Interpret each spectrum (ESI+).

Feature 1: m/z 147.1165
55.0546;3 <C4H7+>|67.0544;9 <C5H7+>|69.0700;4 <C5H9+>|79.0542;7 <C6H7+>|81.0699;8 <C6H9+>|84.0806;2|91.0540;41 <C7H7+>|93.0697;4 <C7H9+>|105.0696;73 <C8H9+>|106.0729;2|119.0852;73 <C9H11+>|120.0887;4|124.0146;4|145.1008;3|147.1164;100 <C11H15+ (precursor)>
Result: The ion is C11H15+. (p = 1.00). RT 4.0 min.

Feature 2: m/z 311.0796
68.0496;7|92.0492;6 <C6H6N+>|108.0441;39 <C6H6NO+>|127.0499;3 <C5H7N2O2+>|154.0608;4 <C6H8N3O2+>|155.0685;5|156.0110;68 <C6H6NO2S+>|156.0765;87 <C6H10N3O2+>|157.0804;3|173.0578;4|218.0226;14 <C6H8N3O4S+>|230.0791;4|245.1026;19 <C12H13N4O2+>|311.0797;100 <C12H15N4O4S+ (precursor)>
Result: Putatively Sulfadimethoxine (C12H14N4O4S, [M+H]+): COc1cc(NS(=O)(=O)c2ccc(N)cc2)nc(OC)n1 Could also be Sulfadoxine (COc1ncnc(NS(=O)(=O)c2ccc(N)cc2)c1OC). (Benzene and substituted derivatives). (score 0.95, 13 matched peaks). RT 3.6 min.

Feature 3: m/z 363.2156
81.0699;4 <C6H9+>|91.0541;5 <C7H7+>|95.0852;5 <C7H11+>|105.0696;15 <C8H9+>|107.0852;5 <C8H11+>|119.0853;8 <C9H11+>|147.1165;45 <C11H15+>|157.1004;6 <C12H13+>|175.1113;100 <C12H15O+>|176.1147;5|177.1263;4 <C12H17O+>|193.1218;84 <C12H17O2+>|194.1250;4|327.1954;7 <C21H27O3+>|345.2051;54 <C21H29O4+>|346.2093;5|363.2163;59 <C21H31O5+ (precursor)>
Result: The ion is C21H31O5+. (p = 1.00). RT 3.7 min.

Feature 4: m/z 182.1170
69.0339;4 <C4H5O+>|116.9499;4|121.1008;6 <C9H13+>|122.0962;100 <C8H12N+>|136.0753;17 <C8H10NO+>|140.9506;8|164.1076;7 <C10H14NO+>|182.1176;49 <C10H16NO2+ (precursor)>
Result: The ion is C10H16NO2+. (p = 1.00). RT 4.1 min.

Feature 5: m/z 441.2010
145.0281;25 <C9H5O2+>|177.0542;100 <C10H9O3+ feruloyl acylium>|178.0576;4|248.1268;4 <C14H18NO3+ (*CCCCNC(=O)C=Cc1ccc(O)c(OC)c1)>|265.1539;24 <C14H21N2O3+ (*NCCCCNC(=O)C=Cc1ccc(O)c(OC)c1)>
Result: Diferuloyl putrescine, C24H28N2O6, [M+H]+, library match (level 2). SMILES COc1cc(C=CC(=O)NCCCCNC(=O)C=Cc2ccc(O)c(OC)c2)ccc1O. Belongs to Benzenoids / Phenols. RT 3.8 min.

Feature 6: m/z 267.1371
80.1146;3|81.0701;4 <C6H9+>|84.0807;4|107.0489;100 <C7H7O+>|112.0753;5|113.0205;4|121.0644;8 <C8H9O+>|131.0849;3|133.0644;27 <C9H9O+>|135.0797;4|140.0705;5|147.0801;14 <C10H11O+>|159.0800;5 <C11H11O+>|196.0188;4|222.1118;7|249.1096;4|267.1383;23 <C18H19O2+ (precursor)>
Result: The ion is C18H19O2+. (p = 1.00). RT 3.7 min.

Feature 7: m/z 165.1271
57.0337;3 <C3H5O+>|67.0544;13 <C5H7+>|69.0700;4 <C5H9+>|79.0542;11 <C6H7+>|81.0698;27 <C6H9+>|83.0491;4 <C5H7O+>|91.0540;14 <C7H7+>|93.0697;16 <C7H9+>|95.0488;2|95.0853;11 <C7H11+>|97.0647;9 <C6H9O+>|105.0696;26 <C8H9+>|107.0853;16 <C8H11+>|109.0645;11 <C7H9O+>|119.0852;27 <C9H11+>|121.1009;32 <C9H13+>|123.0800;5 <C8H11O+>|123.1166;6 <C9H15+>|142.9662;6|147.1164;65 <C11H15+>|148.1196;4|165.1270;100 <C11H17O+ (precursor)>
Result: The ion is C11H17O+. Class: Organooxygen compounds. (p = 1.00). RT 4.0 min.

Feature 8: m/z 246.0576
70.0652;3|73.0202;3|88.0352;3|176.0524;4 <C10H10NS+>|204.0471;22 <C11H10NOS+>|212.0695;29 <C13H10NO2+>|213.0785;4 <C13H11NO2+•>|228.0471;29 <C13H10NOS+>|246.0578;100 <C13H12NO2S+ (precursor)>
Result: Likely formula C13H11NO2S ([M+H]+, ion C13H12NO2S+). (p = 0.94). RT 3.9 min.

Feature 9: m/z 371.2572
81.0697;13 <C6H9+>|93.0697;7 <C7H9+>|95.0852;18 <C7H11+>|105.0701;7 <C8H9+>|107.0852;14 <C8H11+>|119.0853;7 <C9H11+>|123.0802;23 <C8H11O+>|131.0857;9 <C10H11+>|133.1013;8 <C10H13+>|145.1007;14 <C11H13+>|157.1013;10 <C12H13+>|159.1165;13 <C12H15+>|169.1015;9 <C13H13+>|171.1170;7 <C13H15+>|175.1122;10 <C12H15O+>|183.1165;9 <C14H15+>|185.1329;12 <C14H17+>|197.1320;8 <C15H17+>|199.1487;8 <C15H19+>|209.1322;7 <C16H17+>|211.1471;16 <C16H19+>|225.1641;10 <C17H21+>|229.1585;9 <C16H21O+>|245.1541;8 <C16H21O2+>|317.2268;8 <C24H29+>|335.2355;22 <C24H31O+>|353.2469;100 <C24H33O2+>|354.2512;9
Result: The ion is C24H35O3+. Class: Steroids and steroid derivatives. (p = 1.00). RT 3.7 min.

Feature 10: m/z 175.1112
55.0181;4 <C3H3O+>|67.0544;6 <C5H7+>|79.0542;4 <C6H7+>|81.0699;4 <C6H9+>|91.0541;9 <C7H7+>|93.0696;2 <C7H9+>|97.0648;3 <C6H9O+>|105.0695;8 <C8H9+>|107.0487;2 <C7H7O+>|109.0645;2 <C7H9O+>|119.0853;14 <C9H11+>|129.0695;10 <C10H9+>|131.0854;6 <C10H11+>|133.0643;2 <C9H9O+>|133.1008;8 <C10H13+>|142.0773;2|147.0802;4 <C10H11O+>|147.1165;12 <C11H15+>|157.1008;34 <C12H13+>|158.1040;2|175.1113;100 <C12H15O+ (precursor)>
Result: The ion is C12H15O+. Possibly formed in the source. (p = 1.00). RT 4.0 min.

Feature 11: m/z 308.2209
179.1298;1|262.2157;2 <C17H28NO+>|290.2104;31 <C18H28NO2+>|291.2178;3 <C18H29NO2+•>|308.2208;100 <C18H30NO3+ (precursor)>
Result: Likely formula C18H29NO3 ([M+H]+, ion C18H30NO3+). (p = 0.99). RT 4.0 min.
Chance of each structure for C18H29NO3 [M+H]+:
- 1-hydroxy-12-(5-hydroxy-6-methylpyridin-2-yl)dodecan-6-one, Cc1nc(CCCCCCC(=O)CCCCCO)ccc1O: 0.06
- 12-(4-hydroxyanilino)dodecanoic acid, O=C(O)CCCCCCCCCCCNc1ccc(O)cc1: 0.04
- O=C(O)CC1(CN2CC3(CCCCC3)CC2=O)CCCCC1: 0.03
- none of these: 0.87

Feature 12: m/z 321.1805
55.0546;16 <C4H7+>|67.0545;5 <C5H7+>|83.0855;23 <C6H11+>|85.0646;4|88.0012;4|95.0492;4 <C6H7O+>|95.0854;8 <C7H11+>|105.0694;4 <C8H9+>|108.0805;70 <C7H10N+>|109.1009;6 <C8H13+>|121.1012;6 <C9H13+>|126.0910;55 <C7H12NO+>|136.0752;27 <C8H10NO+>|136.0852;5|149.0606;4|150.0913;80 <C9H12NO+>|163.1134;4|168.1016;100 <C9H14NO2+>|178.0858;66 <C10H12NO2+>|179.0899;4|184.8163;4|196.0966;29 <C10H14NO3+>|215.1423;4 <C15H19O+>|261.1477;8 <C16H21O3+>|275.1747;38 <C16H23N2O2+>|285.1601;5 <C17H21N2O2+>|293.1832;5|303.1681;26
Result: Likely formula C17H24N2O4 ([M+H]+, ion C17H25N2O4+). (p = 0.90). RT 3.7 min.

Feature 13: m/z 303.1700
55.0546;6 <C4H7+>|83.0854;18 <C6H11+>|95.0851;4|108.0803;27 <C7H10N+>|124.0754;22 <C7H10NO+>|126.0909;34 <C7H12NO+>|133.1004;6 <C10H13+>|134.0959;4|136.0755;23 <C8H10NO+>|150.0910;60 <C9H12NO+>|178.0860;34 <C10H12NO2+>|180.1014;100 <C10H14NO2+>|257.1287;6 <C15H17N2O2+>|275.1737;14 <C16H23N2O2+>
Result: The ion is C17H23N2O3+. (p = 0.98). RT 3.7 min.

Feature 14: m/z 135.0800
55.0181;14 <C3H3O+>|55.0546;9 <C4H7+>|67.0544;25 <C5H7+>|69.0699;6 <C5H9+>|79.0542;76 <C6H7+>|81.0698;19 <C6H9+>|91.0541;24 <C7H7+>|93.0696;100 <C7H9+>|94.0726;4|105.0697;6 <C8H9+>|106.0729;3|107.0488;6 <C7H7O+>|107.0853;92 <C8H11+>|117.0696;10 <C9H9+>|135.0802;76 <C9H11O+ (precursor)>
Result: The ion is C9H11O+. (p = 1.00). RT 4.1 min.

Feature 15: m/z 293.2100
55.0547;15 <C4H7+>|67.0544;9 <C5H7+>|69.0700;7 <C5H9+>|71.0857;8 <C5H11+>|79.0544;7 <C6H7+>|81.0696;21 <C6H9+>|83.0855;14 <C6H11+>|93.0696;15 <C7H9+>|95.0489;29 <C6H7O+>|95.0853;18 <C7H11+>|97.1009;6 <C7H13+>|105.0697;15 <C8H9+>|107.0851;14 <C8H11+>|109.1011;8 <C8H13+>|121.1008;9 <C9H13+>|131.0854;6 <C10H11+>|133.1005;14 <C10H13+>|135.1166;15 <C10H15+>|145.1012;8 <C11H13+>|149.0960;14 <C10H13O+>|151.1115;59 <C10H15O+>|159.1160;7 <C12H15+>|163.1116;14 <C11H15O+>|165.1266;8 <C11H17O+>|168.1015;25|177.1269;6 <C12H17O+>|275.1988;28 <C18H27O2+>|293.2097;100 <C18H29O3+ (precursor)>
Result: The ion is C18H29O3+. (p = 1.00). RT 4.1 min.

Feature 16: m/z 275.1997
55.0545;3 <C4H7+>|67.0544;12 <C5H7+>|69.0700;3 <C5H9+>|79.0542;4 <C6H7+>|81.0699;10 <C6H9+>|83.0856;5 <C6H11+>|91.0540;16 <C7H7+>|93.0696;10 <C7H9+>|95.0852;11 <C7H11+>|105.0696;26 <C8H9+>|107.0853;11 <C8H11+>|109.1006;4 <C8H13+>|117.0696;5 <C9H9+>|119.0854;18 <C9H11+>|121.1007;12 <C9H13+>|131.0853;13 <C10H11+>|133.1010;21 <C10H13+>|145.1007;12 <C11H13+>|147.1164;27 <C11H15+>|149.0956;4 <C10H13O+>|159.1168;7 <C12H15+>|161.1320;5 <C12H17+>|163.1113;6 <C11H15O+>|173.1316;10 <C13H17+>|230.0255;6|239.1800;3 <C18H23+>|257.1893;15 <C18H25O+>|275.1995;100 <C18H27O2+ (precursor)>
Result: The ion is C18H27O2+. Class: Fatty Acyls. (p = 1.00). RT 3.7 min.

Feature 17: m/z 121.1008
53.0389;3|55.0546;9 <C4H7+>|67.0544;19 <C5H7+>|78.9968;3|79.0542;58 <C6H7+>|91.0539;13 <C7H7+>|93.0697;100 <C7H9+>|94.0731;3|97.0075;14|103.0539;7|105.0698;10 <C8H9+>|121.1009;76 <C9H13+ (precursor)>
Result: The ion is C9H13+. Possibly formed in the source. (p = 1.00). RT 3.7 min.

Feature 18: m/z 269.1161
107.0493;8 <C7H7O+>|121.0650;11 <C8H9O+>|147.0811;4 <C10H11O+>|175.0750;100 <C11H11O2+>|227.1074;3|251.1060;45 <C17H15O2+>|269.1162;64 <C17H17O3+ (precursor)>
Result: The ion is C17H17O3+. (p = 1.00). RT 4.1 min.
Chance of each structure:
- Diphenolic acid, CC(CCC(=O)O)(c1ccc(O)cc1)c1ccc(O)cc1 as [M+H-H2O]+: 0.29
- CC(=O)C(=Cc1ccc(O)cc1)Cc1ccc(O)cc1 as [M+H]+: 0.06
- none of these: 0.65

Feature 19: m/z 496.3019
86.0963;13 <C5H12N+>|104.1067;14 <C5H14NO+>|184.0729;100 <C5H15NO4P+>|478.2888;3
Result: [M+H]+ of PC 15:0, C23H46NO8P. (p = 0.94). RT 3.7 min.

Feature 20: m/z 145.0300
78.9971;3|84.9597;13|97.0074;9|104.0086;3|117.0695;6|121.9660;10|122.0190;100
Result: Unassigned. RT 3.9 min.

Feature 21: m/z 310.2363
67.0548;3 <C5H7+>|71.0858;3 <C5H11+>|72.8851;2|80.0491;3 <C5H6N+>|81.0699;7 <C6H9+>|83.0860;3 <C6H11+>|93.0700;3 <C7H9+>|94.0252;3|95.0854;6 <C7H11+>|104.9161;3|107.0855;6 <C8H11+>|108.0440;3 <C6H6NO+>|121.1013;4 <C9H13+>|123.0799;4 <C8H11O+>|131.9383;3|145.1006;3 <C11H13+>|156.0113;16|156.0765;13|228.0483;5|292.2261;55 <C18H30NO2+>|310.2365;100 <C18H32NO3+ (precursor)>
Result: Ion formula probably C18H32NO3+. Another ion of the same compound would help confirm this. (p = 0.53). RT 3.9 min.

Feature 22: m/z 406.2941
81.0697;3 <C6H9+>|92.0880;3|93.0702;4 <C7H9+>|95.0852;5 <C7H11+>|101.0591;3 <C5H9O2+>|107.0857;3 <C8H11+>|109.1009;4 <C8H13+>|135.1161;3 <C10H15+>|145.1010;4 <C11H13+>|353.2477;4 <C24H33O2+>|369.2470;3|388.2104;4|388.2837;40 <C24H38NO3+>|406.2958;100 <C24H40NO4+ (precursor)>
Result: Likely formula C24H39NO4 ([M+H]+, ion C24H40NO4+). (p = 0.82). RT 3.9 min.
Chance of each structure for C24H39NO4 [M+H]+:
- CC(CCC(=O)O)C1CCC2C3NC(=O)CC4CC(O)CCC4(C)C3CCC12C: 0.14
- CC(CCC(=O)O)C1CCC2C3C(=NO)CC4CC(O)CCC4(C)C3CCC12C: 0.10
- CC(CCC(=O)O)C1CCC2C3CCC4CC(O)CCC4(C)C3CC(=O)NC12C: 0.04
- none of these: 0.72

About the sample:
Sample origin: Mus musculus
MS platform: Q Exactive
Run details: extract: methanol-water (1:1); latitude and longitude as deposited: 42.06 N, 87.67 W; time: post stress; treatment: BBS (control); sleep: ad libitum; strain: C57BL/6N; material: stool; method: C18 reverse phase, positive mode, Q Exactive
Title: ONR Primary - Stool
